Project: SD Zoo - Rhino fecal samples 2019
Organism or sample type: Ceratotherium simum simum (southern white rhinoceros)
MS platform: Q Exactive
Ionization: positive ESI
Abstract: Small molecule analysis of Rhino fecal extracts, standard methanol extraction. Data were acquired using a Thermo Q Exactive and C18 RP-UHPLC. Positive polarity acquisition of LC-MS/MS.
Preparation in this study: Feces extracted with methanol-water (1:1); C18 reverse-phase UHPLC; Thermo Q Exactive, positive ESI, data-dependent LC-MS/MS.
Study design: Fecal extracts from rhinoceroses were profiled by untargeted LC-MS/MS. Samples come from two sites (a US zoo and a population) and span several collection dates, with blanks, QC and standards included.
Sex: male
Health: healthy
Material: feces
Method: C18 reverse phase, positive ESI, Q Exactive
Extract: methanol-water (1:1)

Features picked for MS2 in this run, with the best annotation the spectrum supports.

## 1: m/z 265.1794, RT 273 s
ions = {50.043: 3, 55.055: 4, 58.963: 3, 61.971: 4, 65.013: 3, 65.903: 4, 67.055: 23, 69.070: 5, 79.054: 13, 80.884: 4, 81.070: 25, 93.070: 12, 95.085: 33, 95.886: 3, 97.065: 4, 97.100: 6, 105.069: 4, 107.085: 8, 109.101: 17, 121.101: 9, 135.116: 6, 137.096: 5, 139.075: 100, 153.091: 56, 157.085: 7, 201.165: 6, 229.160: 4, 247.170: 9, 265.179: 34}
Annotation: Fragment formulas: 153.091 C9H13O2+, 139.075 C8H11O2+, 95.085 C7H11+. The ion is C16H25O3+.

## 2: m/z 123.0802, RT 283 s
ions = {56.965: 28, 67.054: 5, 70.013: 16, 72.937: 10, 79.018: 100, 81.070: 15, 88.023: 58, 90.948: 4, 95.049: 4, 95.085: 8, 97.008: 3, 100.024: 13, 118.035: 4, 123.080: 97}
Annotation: Ion C8H11O+, likely [M+H]+ of C8H10O; structure open. Likely class: Benzene and substituted derivatives.
Chance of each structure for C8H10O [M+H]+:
  4-Methylbenzyl alcohol, Cc1ccc(CO)cc1 0.09
  Benzyl methyl ether, COCc1ccccc1 0.06
  1-Phenylethanol, CC(O)c1ccccc1 0.05
  2-Methylbenzyl alcohol, Cc1ccccc1CO 0.05
  2-Phenylethanol, OCCc1ccccc1 0.04
  other 0.71

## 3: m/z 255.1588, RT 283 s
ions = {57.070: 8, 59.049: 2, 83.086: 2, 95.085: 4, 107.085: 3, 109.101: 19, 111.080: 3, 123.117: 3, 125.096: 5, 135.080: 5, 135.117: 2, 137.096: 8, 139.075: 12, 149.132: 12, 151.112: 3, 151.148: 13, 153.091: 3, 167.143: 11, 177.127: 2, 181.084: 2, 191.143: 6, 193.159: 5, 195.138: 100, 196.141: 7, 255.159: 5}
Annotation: Assigned ions: 195.138 C12H19O2+, 109.101 C8H13+. Ion C14H23O4+, likely [M+H]+ of C14H22O4; structure open.

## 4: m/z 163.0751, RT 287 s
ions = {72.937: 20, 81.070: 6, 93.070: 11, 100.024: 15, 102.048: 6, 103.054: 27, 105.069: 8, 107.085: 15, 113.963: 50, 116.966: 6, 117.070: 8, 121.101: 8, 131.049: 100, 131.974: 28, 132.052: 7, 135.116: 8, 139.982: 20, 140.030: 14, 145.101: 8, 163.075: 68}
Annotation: The ion is C10H11O2+.
Chance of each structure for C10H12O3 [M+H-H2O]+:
  Coniferyl alcohol, COc1cc(C=CCO)ccc1O 0.22
  other 0.78

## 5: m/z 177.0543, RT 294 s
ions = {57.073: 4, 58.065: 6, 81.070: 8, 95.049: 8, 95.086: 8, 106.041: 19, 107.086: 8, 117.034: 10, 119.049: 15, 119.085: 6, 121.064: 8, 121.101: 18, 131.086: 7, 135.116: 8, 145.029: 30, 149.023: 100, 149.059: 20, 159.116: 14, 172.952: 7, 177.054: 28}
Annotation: The ion is C10H9O3+.
Chance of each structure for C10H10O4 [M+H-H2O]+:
  Monoethyl phthalate, CCOC(=O)c1ccccc1C(=O)O 0.18
  other 0.82

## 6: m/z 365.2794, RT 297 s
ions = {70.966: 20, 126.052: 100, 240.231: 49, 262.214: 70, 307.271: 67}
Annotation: Unknown.

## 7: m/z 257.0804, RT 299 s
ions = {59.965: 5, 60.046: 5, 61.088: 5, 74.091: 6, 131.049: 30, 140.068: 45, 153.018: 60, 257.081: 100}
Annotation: Not annotated.

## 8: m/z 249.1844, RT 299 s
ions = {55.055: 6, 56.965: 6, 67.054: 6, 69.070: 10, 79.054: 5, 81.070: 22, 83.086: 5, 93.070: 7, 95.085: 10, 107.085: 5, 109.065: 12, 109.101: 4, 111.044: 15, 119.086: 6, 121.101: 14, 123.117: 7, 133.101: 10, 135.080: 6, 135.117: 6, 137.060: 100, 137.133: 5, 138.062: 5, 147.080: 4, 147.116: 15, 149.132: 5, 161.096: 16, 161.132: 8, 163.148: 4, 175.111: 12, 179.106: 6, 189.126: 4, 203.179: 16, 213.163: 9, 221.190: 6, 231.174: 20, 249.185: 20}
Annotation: Fragments: 231.174 C16H23O+, 203.179 C15H23+, 161.096 C11H13O+, 147.116 C11H15+, 137.060 C8H9O2+, 81.070 C6H9+. The ion is C16H25O2+.

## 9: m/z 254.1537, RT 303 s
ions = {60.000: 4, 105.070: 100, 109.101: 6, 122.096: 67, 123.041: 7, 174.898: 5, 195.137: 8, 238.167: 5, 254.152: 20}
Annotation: Main product ions: 122.096 C8H12N+, 109.101 C8H13+, 105.070 C8H9+. Ion C17H20NO+, likely [M+H]+ of C17H19NO; structure open. Likely class: Fatty Acyls.

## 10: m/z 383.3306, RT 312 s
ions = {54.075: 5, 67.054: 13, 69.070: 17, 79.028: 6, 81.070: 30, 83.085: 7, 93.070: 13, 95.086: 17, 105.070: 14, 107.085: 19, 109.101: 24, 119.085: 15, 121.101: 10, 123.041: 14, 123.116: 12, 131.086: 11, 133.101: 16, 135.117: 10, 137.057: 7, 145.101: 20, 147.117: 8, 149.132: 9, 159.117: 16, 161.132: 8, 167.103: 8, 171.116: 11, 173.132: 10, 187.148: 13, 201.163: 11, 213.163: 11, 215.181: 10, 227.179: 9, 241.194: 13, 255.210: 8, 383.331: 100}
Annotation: The ion is C27H43O+. Likely class: Steroids and steroid derivatives.

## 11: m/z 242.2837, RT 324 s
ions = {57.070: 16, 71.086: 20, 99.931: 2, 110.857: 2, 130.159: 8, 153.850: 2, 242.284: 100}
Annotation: The ion is C16H36N+. Likely class: Organonitrogen compounds.

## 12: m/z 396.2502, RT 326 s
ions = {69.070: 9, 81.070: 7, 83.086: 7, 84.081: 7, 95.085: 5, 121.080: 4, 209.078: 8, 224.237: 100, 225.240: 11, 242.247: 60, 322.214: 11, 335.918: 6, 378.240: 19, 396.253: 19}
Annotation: Fragment formulas: 242.247 C15H32NO+, 224.237 C15H30N+. Level 3: related to LPE O-16:1, with -C3H6 (-42.0470 Da). Likely C18H38NO6P, observed as [M+H]+. Reads as C3H6 fewer (shorter chain). Treat the relationship as a lead only.

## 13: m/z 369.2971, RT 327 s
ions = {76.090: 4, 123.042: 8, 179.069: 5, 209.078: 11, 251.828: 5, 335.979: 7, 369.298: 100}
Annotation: Unknown.

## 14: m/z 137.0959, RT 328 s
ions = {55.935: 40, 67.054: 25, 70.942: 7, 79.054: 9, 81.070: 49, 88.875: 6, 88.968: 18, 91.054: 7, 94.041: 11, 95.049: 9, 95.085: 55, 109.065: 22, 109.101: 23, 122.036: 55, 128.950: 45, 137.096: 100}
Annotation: Fragments: 95.085 C7H11+, 81.070 C6H9+, 67.054 C5H7+. The ion is C9H13O+.

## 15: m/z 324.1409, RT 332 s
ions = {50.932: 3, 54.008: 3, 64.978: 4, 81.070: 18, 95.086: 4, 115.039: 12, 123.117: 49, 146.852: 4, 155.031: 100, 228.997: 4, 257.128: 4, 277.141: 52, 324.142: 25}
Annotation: Ion C14H23NNaO6+, likely [M+Na]+ of C14H23NO6; structure open. Likely class: Fatty Acyls.

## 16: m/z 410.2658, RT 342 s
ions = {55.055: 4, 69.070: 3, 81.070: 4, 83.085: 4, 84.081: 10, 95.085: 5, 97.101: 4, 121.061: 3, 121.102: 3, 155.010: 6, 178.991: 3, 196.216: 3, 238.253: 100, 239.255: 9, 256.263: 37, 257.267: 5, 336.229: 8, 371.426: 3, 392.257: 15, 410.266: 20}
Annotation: [M+H]+ of LPE O-14:1, C19H40NO6P.

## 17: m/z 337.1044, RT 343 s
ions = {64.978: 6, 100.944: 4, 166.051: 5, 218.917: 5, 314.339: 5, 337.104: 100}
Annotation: Not annotated.

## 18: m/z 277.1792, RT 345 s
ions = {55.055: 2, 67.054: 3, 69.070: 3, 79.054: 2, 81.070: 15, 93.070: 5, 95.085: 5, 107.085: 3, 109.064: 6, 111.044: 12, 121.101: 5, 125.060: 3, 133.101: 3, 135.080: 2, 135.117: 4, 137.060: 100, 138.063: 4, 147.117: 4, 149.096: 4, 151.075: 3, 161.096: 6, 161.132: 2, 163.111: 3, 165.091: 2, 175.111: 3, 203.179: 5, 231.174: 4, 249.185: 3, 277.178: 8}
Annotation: The ion is C17H25O3+.
